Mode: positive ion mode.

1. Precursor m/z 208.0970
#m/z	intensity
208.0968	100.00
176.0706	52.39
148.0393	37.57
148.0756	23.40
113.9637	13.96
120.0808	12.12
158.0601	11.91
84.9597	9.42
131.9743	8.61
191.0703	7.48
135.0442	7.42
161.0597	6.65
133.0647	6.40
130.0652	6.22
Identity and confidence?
The ion is C11H14NO3+. Elutes at 198 s.
Peak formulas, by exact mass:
208.0968 C11H14NO3+ precursor
191.0703 C11H11O3+ loss of NH3
176.0706 C10H10NO2+ loss of CH4O
161.0597 C10H9O2+ loss of CH5NO
158.0601 C10H8NO+ loss of CH6O2
148.0756 C9H10NO+ loss of C2H4O2
148.0393 C8H6NO2+ loss of C3H8O
135.0442 C8H7O2+ loss of C3H7NO
133.0647 C9H9O+ loss of C2H5NO2
130.0652 C9H8N+ loss of C2H6O3
120.0808 C8H10N+ loss of C3H4O3

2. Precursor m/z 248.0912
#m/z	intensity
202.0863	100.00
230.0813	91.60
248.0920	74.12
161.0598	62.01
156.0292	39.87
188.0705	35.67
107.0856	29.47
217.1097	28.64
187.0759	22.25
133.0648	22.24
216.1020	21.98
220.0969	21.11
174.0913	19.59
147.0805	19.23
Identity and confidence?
C13H14NO4+; most likely C13H13NO4 as [M+H]+. No structure assigned. Elutes at 201 s.
Peak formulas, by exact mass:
248.0920 C13H14NO4+ precursor
230.0813 C13H12NO3+ loss of H2O
220.0969 C12H14NO3+ loss of CO
202.0863 C12H12NO2+ loss of CH2O2
188.0705 C11H10NO2+ loss of C2H4O2
187.0759 C12H11O2+ loss of CH3NO2
174.0913 C11H12NO+ loss of C2H2O3
161.0598 C10H9O2+ loss of C3H5NO2
156.0292 C6H6NO4+ loss of C7H8
147.0805 C10H11O+
133.0648 C9H9O+
107.0856 C8H11+

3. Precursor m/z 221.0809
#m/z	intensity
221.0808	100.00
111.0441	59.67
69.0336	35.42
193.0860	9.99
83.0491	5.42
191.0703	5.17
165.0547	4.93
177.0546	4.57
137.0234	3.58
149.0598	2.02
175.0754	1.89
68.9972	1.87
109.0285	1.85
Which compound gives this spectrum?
The ion is C12H13O4+. Elutes at 203 s.
Peak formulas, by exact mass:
221.0808 C12H13O4+ precursor
193.0860 C11H13O3+ loss of CO
191.0703 C11H11O3+ loss of CH2O
177.0546 C10H9O3+ loss of C2H4O
165.0547 C9H9O3+ loss of C3H4O
137.0234 C7H5O3+ loss of C5H8O
111.0441 C6H7O2+
83.0491 C5H7O+
69.0336 C4H5O+

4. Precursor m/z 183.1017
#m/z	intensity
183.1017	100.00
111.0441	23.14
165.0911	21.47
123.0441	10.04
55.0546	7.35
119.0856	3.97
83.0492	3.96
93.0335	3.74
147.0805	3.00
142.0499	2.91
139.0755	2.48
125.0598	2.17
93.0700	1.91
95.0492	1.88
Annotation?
The ion is C10H15O3+. Elutes at 203 s.
Peak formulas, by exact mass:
183.1017 C10H15O3+ precursor
165.0911 C10H13O2+ loss of H2O
147.0805 C10H11O+ loss of 2 H2O
139.0755 C8H11O2+ loss of C2H4O
125.0598 C7H9O2+ loss of C3H6O
123.0441 C7H7O2+ loss of C3H8O
119.0856 C9H11+ loss of CH2O2 + H2O
111.0441 C6H7O2+ loss of C4H8O
95.0492 C6H7O+ loss of C4H8O2
93.0700 C7H9+ loss of C3H6O3
93.0335 C6H5O+ loss of C4H10O2
83.0492 C5H7O+
55.0546 C4H7+

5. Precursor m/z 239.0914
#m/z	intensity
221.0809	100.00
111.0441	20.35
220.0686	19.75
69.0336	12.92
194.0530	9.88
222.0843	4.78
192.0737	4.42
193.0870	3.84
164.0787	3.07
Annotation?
C12H15O5+; most likely C12H14O5 as [M+H]+. No structure assigned. Elutes at 203 s.
Peak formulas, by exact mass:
221.0809 C12H13O4+ loss of H2O
111.0441 C6H7O2+
69.0336 C4H5O+

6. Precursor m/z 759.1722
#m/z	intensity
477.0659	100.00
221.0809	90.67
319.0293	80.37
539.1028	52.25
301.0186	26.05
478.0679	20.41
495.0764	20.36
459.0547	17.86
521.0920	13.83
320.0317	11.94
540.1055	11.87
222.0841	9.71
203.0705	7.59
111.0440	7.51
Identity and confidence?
Unassigned. Elutes at 205 s.

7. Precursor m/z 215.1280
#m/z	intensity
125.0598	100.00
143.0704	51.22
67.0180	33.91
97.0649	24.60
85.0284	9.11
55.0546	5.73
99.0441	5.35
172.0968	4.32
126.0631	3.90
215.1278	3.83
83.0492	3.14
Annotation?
C11H19O4+; most likely C11H18O4 as [M+H]+. No structure assigned. Elutes at 209 s.
Peak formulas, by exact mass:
215.1278 C11H19O4+ precursor
143.0704 C7H11O3+ loss of C4H8O
125.0598 C7H9O2+ loss of C4H10O2
99.0441 C5H7O2+
97.0649 C6H9O+
85.0284 C4H5O2+
67.0180 C4H3O+
55.0546 C4H7+

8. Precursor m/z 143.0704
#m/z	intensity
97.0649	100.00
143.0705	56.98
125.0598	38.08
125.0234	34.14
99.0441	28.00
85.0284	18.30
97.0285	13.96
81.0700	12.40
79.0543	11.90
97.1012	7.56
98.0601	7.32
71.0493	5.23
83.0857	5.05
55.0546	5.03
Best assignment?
The ion is C7H11O3+. Elutes at 211 s.
Peak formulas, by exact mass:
143.0705 C7H11O3+ precursor
125.0598 C7H9O2+ loss of H2O
99.0441 C5H7O2+ loss of C2H4O
97.0649 C6H9O+ loss of CH2O2
97.0285 C5H5O2+ loss of C2H6O
85.0284 C4H5O2+ loss of C3H6O
81.0700 C6H9+ loss of CH2O3
79.0543 C6H7+ loss of CH2O2 + H2O
71.0493 C4H7O+ loss of C3H4O2
55.0546 C4H7+ loss of C3H4O3

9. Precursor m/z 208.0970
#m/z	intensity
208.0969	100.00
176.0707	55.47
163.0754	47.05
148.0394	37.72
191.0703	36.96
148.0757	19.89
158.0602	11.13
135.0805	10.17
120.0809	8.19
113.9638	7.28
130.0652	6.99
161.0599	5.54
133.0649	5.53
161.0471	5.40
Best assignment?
The ion is C11H14NO3+. Elutes at 212 s.
Peak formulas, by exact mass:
208.0969 C11H14NO3+ precursor
191.0703 C11H11O3+ loss of NH3
176.0707 C10H10NO2+ loss of CH4O
163.0754 C10H11O2+ loss of CH3NO
161.0599 C10H9O2+ loss of CH5NO
158.0602 C10H8NO+ loss of CH6O2
148.0757 C9H10NO+ loss of C2H4O2
148.0394 C8H6NO2+ loss of C3H8O
135.0805 C9H11O+ loss of C2H3NO2
133.0649 C9H9O+ loss of C2H5NO2
130.0652 C9H8N+ loss of C2H6O3
120.0809 C8H10N+ loss of C3H4O3

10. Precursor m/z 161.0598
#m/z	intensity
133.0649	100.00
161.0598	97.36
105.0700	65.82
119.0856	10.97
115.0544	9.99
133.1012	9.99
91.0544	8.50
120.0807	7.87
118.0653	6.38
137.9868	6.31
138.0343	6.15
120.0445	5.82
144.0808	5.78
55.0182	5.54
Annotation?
The ion is C10H9O2+. Elutes at 214 s.
Peak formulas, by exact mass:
161.0598 C10H9O2+ precursor
133.0649 C9H9O+ loss of CO
115.0544 C9H7+ loss of CH2O2
105.0700 C8H9+ loss of C2O2
91.0544 C7H7+ loss of C3H2O2
55.0182 C3H3O+

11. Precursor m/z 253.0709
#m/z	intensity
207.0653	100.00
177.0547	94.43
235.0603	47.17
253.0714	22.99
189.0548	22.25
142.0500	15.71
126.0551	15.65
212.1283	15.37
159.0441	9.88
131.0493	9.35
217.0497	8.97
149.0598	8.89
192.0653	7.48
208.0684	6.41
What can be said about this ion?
C12H13O6+; most likely C12H12O6 as [M+H]+. No structure assigned. Elutes at 214 s.
Peak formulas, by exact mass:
253.0714 C12H13O6+ precursor
235.0603 C12H11O5+ loss of H2O
217.0497 C12H9O4+ loss of 2 H2O
207.0653 C11H11O4+ loss of CH2O2
189.0548 C11H9O3+ loss of CH2O2 + H2O
177.0547 C10H9O3+ loss of C2H4O3
159.0441 C10H7O2+ loss of C2H6O4
149.0598 C9H9O2+
131.0493 C9H7O+

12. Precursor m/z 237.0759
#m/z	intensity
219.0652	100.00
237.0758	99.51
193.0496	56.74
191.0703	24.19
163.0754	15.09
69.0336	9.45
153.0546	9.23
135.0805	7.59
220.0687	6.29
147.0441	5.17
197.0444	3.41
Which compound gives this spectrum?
The ion is C12H13O5+. Elutes at 214 s.
Peak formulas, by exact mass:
237.0758 C12H13O5+ precursor
219.0652 C12H11O4+ loss of H2O
193.0496 C10H9O4+ loss of C2H4O
191.0703 C11H11O3+ loss of CH2O2
163.0754 C10H11O2+ loss of C2H2O3
153.0546 C8H9O3+ loss of C4H4O2
147.0441 C9H7O2+ loss of C3H6O3
135.0805 C9H11O+
69.0336 C4H5O+

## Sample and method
Organism: Alternaria
Instrument: Q Exactive
Method: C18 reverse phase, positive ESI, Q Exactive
Time: 3 weeks
Material: fungal culture extract
Extract: ethyl acetate
Project: Chemical and Genetic Fungal Diversity
Tags: LCMS, ALTERNARIA
